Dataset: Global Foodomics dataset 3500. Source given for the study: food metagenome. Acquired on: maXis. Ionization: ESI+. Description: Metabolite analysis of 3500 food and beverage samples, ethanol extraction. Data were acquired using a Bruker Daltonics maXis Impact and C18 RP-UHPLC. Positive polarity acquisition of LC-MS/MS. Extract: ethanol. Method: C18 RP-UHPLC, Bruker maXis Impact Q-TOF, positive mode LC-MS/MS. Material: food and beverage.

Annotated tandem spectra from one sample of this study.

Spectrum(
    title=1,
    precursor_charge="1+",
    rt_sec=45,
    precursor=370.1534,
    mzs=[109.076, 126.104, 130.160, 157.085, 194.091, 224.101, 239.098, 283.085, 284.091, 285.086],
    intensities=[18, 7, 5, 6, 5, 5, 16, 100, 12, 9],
    ann=["C6H9N2+", "", "C8H20N+", "", "", "", "C12H17NO2S+•", "C11H15N4O3S+ (loss of C4H9NO)", "", ""]
)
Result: Likely formula C15H23N5O4S ([M+H]+, ion C15H24N5O4S+). Confidence 0.91.
Candidates for C15H23N5O4S [M+H]+, with the chance of each: Cn1cncc1CC(NC(=O)CCNC(=S)N1CCOCC1)C(=O)O (in silico): 21%; other: 79%

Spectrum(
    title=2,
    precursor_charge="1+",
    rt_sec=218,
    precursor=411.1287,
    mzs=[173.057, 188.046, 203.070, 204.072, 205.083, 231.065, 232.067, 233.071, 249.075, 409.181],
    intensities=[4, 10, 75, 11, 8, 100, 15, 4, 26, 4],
    ann=["", "C11H8O3+•", "C12H11O3+", "", "", "C13H11O4+", "", "", "C13H13O5+", ""]
)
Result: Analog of Tinnevellin glucoside (COc1cc(OC2OC(CO)C(O)C(O)C2O)cc2cc(C)c(C(C)=O)c(O)c12); mass difference +1.9793, +O -CH2. (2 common, 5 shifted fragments) Ion C19H23O10+, neutral C19H22O10. The link is tentative.

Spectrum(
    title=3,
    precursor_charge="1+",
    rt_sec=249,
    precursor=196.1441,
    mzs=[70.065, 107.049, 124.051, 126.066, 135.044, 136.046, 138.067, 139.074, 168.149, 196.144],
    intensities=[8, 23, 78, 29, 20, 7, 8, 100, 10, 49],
    ann=["C4H8N+", "C7H7O+ (loss of C3H11N3)", "C5H6N3O+ (loss of C5H12)", "C5H8N3O+ (loss of C5H10)", "", "", "C6H8N3O+ (loss of C4H10)", "C6H9N3O+•", "C9H18N3+ (loss of CO)", "C10H18N3O+ (precursor)"]
)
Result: Likely formula C10H17N3O ([M+H]+, ion C10H18N3O+). Confidence 0.92.
Candidates for C10H17N3O [M+H]+, with the chance of each: CCCCCC=C1C(=O)NC(=N)N1C (in silico): 15%; 4-[[methyl(pentyl)amino]methylidene]-1H-imidazol-5-one, CCCCCN(C)C=C1N=CNC1=O: 6%; 2-amino-4-methyl-5-(3-methylbutyl)-1H-pyrimidin-6-one, Cc1nc(N)[nH]c(=O)c1CCC(C)C: 4%; other: 75%

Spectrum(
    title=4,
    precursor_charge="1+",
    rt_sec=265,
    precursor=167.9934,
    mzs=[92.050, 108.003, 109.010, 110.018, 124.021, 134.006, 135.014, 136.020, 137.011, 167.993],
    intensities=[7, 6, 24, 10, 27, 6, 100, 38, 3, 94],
    ann=["C6H6N+ (loss of CS2)", "", "C6H5S+ (loss of CHNS)", "C6H6S+•", "C6H6NS+ (loss of CS)", "C7H4NS+ (loss of H2S)", "C7H5NS+•", "", "", "C7H6NS2+ (precursor)"]
)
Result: C7H5NS2, seen as [M+H]+. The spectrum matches 2-Mercaptobenzothiazole, S=c1[nH]c2ccccc2s1 (MSI level 2).

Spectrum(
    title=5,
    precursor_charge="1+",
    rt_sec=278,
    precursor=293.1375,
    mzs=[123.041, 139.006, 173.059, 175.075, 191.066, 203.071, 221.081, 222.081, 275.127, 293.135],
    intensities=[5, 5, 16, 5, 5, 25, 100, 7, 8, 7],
    ann=["", "", "C11H9O2+", "C11H11O2+", "", "C12H11O3+ (loss of C4H10O2)", "C12H13O4+ (loss of C4H8O)", "", "C16H19O4+ (loss of H2O)", "C16H21O5+ (precursor)"]
)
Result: Composition C16H21O5+; not identified further. Confidence 1.00.
Candidates for C16H20O5 [M+H]+, with the chance of each: Coriandrone B, COc1cc2c(c3c1CC(O)C(C)(C)O3)C(=O)OC(C)C2: 15%; C=C(C)C(O)Cc1c(OC)cc2c(c1O)C(=O)OC(C)C2: 7%; COc1cc2c(c(O)c1CC1OC1(C)C)C(=O)OC(C)C2 (in silico): 5%; Coriandrone A, COc1cc2c(c3c1CC(C(C)(C)O)O3)C(=O)OC(C)C2: 5%; other: 68%

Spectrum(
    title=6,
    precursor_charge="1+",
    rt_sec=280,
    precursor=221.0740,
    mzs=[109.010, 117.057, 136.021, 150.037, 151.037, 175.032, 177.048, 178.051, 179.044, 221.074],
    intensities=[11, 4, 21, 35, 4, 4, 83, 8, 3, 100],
    ann=["", "", "C7H6NS+ (piece *c1nc2ccccc2s1)", "C8H8NS+ (loss of C3H5NO)", "", "C9H7N2S+ (loss of C2H6O)", "C9H9N2S+ (loss of C2H4O)", "", "", "C11H13N2OS+ (precursor)"]
)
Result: Neutral formula C11H12N2OS ([M+H]+); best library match 2-(4-Morpholinyl)benzothiazole, SMILES c1ccc2sc(N3CCOCC3)nc2c1.

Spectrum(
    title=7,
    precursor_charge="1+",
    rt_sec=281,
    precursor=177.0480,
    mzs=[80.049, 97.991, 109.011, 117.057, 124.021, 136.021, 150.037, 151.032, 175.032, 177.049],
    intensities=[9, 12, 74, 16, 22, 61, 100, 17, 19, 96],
    ann=["C5H6N+ (loss of C4H3NS)", "", "C6H5S+ (loss of C3H4N2)", "C8H7N+•", "C6H6NS+ (loss of C3H3N)", "C7H6NS+ (loss of C2H3N)", "C8H8NS+ (loss of HCN)", "C7H7N2S+ (loss of C2H2)", "", "C9H9N2S+ (precursor)"]
)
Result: Composition C9H9N2S+; not identified further. Class: Benzothiazoles. May be an in-source fragment. Confidence 0.93.

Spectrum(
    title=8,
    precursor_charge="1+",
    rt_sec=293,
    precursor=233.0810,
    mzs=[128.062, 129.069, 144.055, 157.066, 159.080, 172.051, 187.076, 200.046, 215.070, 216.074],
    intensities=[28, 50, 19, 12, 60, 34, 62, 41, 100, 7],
    ann=["C10H8+•", "C10H9+", "", "", "C11H11O+ (loss of C2H2O3)", "C11H8O2+•", "C12H11O2+ (loss of CH2O2)", "C12H8O3+•", "C13H11O3+ (loss of H2O)", ""]
)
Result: Composition C13H13O4+; not identified further. Confidence 1.00.

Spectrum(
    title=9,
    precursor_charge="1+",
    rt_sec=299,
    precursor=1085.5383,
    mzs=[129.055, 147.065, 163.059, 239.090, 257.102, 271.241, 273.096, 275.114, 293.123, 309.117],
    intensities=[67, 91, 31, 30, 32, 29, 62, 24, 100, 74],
    ann=["C6H9O3+", "C6H11O4+", "C6H11O5+", "C12H15O5+", "C12H17O6+", "C20H31+", "C12H17O7+", "", "C12H21O8+", "C12H21O9+"]
)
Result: Capsianoside ii, C50H84O25, [M+H]+, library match (level 2). SMILES O(C1OC(COC2OC(C)C(O)C(O)C2O)C(O)C(O)C1O)C1C(O)C(C)OC(OCC(C)=CCCC(C)=CCCC(C)=CCCC(C)(C=C)OC2OC(CO)C(O)C(O)C2OC2OC(CO)C(O)C(O)C2O)C1O Isomers are not excluded.

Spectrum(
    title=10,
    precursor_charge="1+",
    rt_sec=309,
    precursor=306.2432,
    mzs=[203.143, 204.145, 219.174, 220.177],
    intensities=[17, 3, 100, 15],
    ann=["C14H19O+", "", "C15H23O+ (loss of C4H9NO)", ""]
)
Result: Composition C19H32NO2+; not identified further. Class: Benzene and substituted derivatives. Confidence 1.00.

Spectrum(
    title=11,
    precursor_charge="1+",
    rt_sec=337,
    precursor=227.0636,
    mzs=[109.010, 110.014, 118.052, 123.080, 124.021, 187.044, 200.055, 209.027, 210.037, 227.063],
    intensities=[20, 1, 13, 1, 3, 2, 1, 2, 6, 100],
    ann=["C6H5S+", "", "C7H6N2+•", "", "C6H6NS+", "", "", "", "C13H8NS+ (loss of NH3)", "C13H11N2S+ (precursor)"]
)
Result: Likely formula C13H10N2S ([M+H]+, ion C13H11N2S+). Confidence 0.90.
Candidates for C13H10N2S [M+H]+, with the chance of each: 4-(1,3-benzothiazol-2-yl)aniline, Nc1ccc(-c2nc3ccccc3s2)cc1: 31%; other: 69%

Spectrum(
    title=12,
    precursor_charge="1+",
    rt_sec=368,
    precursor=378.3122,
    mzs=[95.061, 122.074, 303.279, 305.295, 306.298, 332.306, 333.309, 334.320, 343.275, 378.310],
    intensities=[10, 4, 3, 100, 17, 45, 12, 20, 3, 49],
    ann=["C5H7N2+", "", "", "C20H37N2+ (loss of C2H3NO2)", "", "C21H38N3+ (loss of CH2O2)", "", "C21H40N3+ (loss of CO2)", "", "C22H40N3O2+ (precursor)"]
)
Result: Likely formula C22H39N3O2 ([M+H]+, ion C22H40N3O2+). Confidence 0.96.
Candidates for C22H39N3O2 [M+H]+, with the chance of each: CCCCCCCCCCCCCCCC1NC(C(=O)O)Cc2[nH]cnc21 (in silico): 19%; other: 81%

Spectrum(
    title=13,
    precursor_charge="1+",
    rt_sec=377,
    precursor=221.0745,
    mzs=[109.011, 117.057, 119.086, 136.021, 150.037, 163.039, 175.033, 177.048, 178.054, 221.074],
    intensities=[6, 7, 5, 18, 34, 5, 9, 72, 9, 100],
    ann=["", "", "", "C7H6NS+ (piece *c1nc2ccccc2s1)", "C8H8NS+ (loss of C3H5NO)", "", "C9H7N2S+ (loss of C2H6O)", "C9H9N2S+ (loss of C2H4O)", "", "C11H13N2OS+ (precursor)"]
)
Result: 2-(4-Morpholinyl)benzothiazole, C11H12N2OS, [M+H]+, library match (level 2). SMILES c1ccc2sc(N3CCOCC3)nc2c1

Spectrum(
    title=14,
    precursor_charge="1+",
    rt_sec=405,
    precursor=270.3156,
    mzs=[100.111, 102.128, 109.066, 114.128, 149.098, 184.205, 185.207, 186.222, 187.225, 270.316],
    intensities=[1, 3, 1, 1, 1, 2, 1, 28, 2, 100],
    ann=["", "C6H16N+", "", "C7H16N+", "", "C12H26N+ (loss of C6H14)", "", "C12H28N+ (loss of C6H12)", "", "C18H40N+ (precursor)"]
)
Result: Composition C18H40N+; not identified further. Class: Organonitrogen compounds. May be an in-source fragment. Confidence 1.00.

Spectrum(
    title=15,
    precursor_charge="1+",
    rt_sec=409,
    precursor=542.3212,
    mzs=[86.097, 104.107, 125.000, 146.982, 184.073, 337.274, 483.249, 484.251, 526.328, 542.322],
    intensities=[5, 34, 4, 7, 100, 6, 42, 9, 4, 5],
    ann=["C5H12N+", "C5H14NO+", "", "C2H5NaO4P+", "", "C21H37O3+", "C23H41NaO7P+ (loss of C3H9N)", "", "", "C26H50NNaO7P+ (precursor)"]
)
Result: Composition C26H50NNaO7P+; not identified further. Confidence 0.97.

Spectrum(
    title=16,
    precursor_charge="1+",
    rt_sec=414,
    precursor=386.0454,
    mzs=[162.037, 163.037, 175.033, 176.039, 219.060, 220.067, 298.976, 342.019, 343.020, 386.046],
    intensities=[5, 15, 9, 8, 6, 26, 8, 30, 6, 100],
    ann=["C9H8NS+", "", "C9H7N2S+", "", "C11H11N2OS+", "C11H12N2OS+•", "", "C16H12N3S3+ (loss of C2H4O)", "", "C18H16N3OS3+ (precursor)"]
)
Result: Likely formula C18H15N3OS3 ([M+H]+, ion C18H16N3OS3+). Class: Benzothiazoles. Confidence 0.96.
Candidates for C18H15N3OS3 [M+H]+, with the chance of each: c1ccc2sc(Sc3ccc4nc(N5CCOCC5)sc4c3)nc2c1 (in silico): 11%; c1ccc2sc(Sc3cc4c(N5CCOCC5)nccc4s3)nc2c1 (in silico): 3%; other: 86%

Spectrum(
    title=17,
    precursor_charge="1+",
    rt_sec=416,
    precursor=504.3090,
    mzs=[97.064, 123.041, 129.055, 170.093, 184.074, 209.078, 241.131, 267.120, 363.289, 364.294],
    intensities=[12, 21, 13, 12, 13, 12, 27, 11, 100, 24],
    ann=["C6H9O+", "", "C6H9O3+", "C5H17NO3P+", "C5H15NO4P+", "", "C12H19NO4+•", "", "C23H39O3+", ""]
)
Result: Composition C25H47NO7P+; not identified further. Confidence 0.97.

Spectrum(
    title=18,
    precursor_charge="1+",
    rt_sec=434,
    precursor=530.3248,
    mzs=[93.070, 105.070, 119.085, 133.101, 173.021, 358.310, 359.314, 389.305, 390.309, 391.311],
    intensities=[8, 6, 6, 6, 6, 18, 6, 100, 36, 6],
    ann=["C7H9+", "C8H9+", "C9H11+", "C10H13+", "C3H10O6P+", "C24H40NO+", "", "C25H41O3+", "", ""]
)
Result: lysophosphatidylethanolamine; LPE 22:4; C27H48NO7P; [M+H]+.

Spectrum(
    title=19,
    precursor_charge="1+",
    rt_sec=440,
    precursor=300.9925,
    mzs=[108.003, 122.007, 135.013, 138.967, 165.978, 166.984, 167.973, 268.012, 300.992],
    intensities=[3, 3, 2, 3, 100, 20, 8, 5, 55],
    ann=["", "", "", "", "C7H4NS2+", "", "", "", "C14H9N2S3+ (precursor)"]
)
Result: Likely formula C14H8N2S3 ([M+H]+, ion C14H9N2S3+). Confidence 0.96.
Candidates for C14H8N2S3 [M+H]+, with the chance of each: 2-(1,3-benzothiazol-2-ylsulfanyl)-1,3-benzothiazole, c1ccc2sc(Sc3nc4ccccc4s3)nc2c1: 31%; 1-isothiocyanato-4-(4-isothiocyanatophenyl)sulfanylbenzene, S=C=Nc1ccc(Sc2ccc(N=C=S)cc2)cc1: 6%; other: 63%

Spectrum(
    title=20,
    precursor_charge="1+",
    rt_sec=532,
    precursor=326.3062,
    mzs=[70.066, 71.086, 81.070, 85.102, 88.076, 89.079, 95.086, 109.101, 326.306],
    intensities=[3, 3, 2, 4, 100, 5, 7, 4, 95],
    ann=["", "", "", "C6H13+", "C4H10NO+", "", "C7H11+", "", "C20H40NO2+ (precursor)"]
)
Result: Composition C20H40NO2+; not identified further. Confidence 1.00.
